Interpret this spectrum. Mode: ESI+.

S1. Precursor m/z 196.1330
60.0812 24 C3H10N+
91.0540 6 C7H7+
119.0491 4
137.0596 100 C8H9O2+ (C3H9N lost)
178.0858 4
196.1329 82 C11H18NO2+ (precursor)
ID: Ion formula C11H18NO2+; adduct and structure open. Likely class: Phenols. RT 0.4 min.
Structure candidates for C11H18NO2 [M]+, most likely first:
Coryneine, C[N+](C)(C)CCc1ccc(O)c(O)c1 17%
something else 83%

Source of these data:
Source given for the study: environmental samples
MS platform: Q Exactive
Study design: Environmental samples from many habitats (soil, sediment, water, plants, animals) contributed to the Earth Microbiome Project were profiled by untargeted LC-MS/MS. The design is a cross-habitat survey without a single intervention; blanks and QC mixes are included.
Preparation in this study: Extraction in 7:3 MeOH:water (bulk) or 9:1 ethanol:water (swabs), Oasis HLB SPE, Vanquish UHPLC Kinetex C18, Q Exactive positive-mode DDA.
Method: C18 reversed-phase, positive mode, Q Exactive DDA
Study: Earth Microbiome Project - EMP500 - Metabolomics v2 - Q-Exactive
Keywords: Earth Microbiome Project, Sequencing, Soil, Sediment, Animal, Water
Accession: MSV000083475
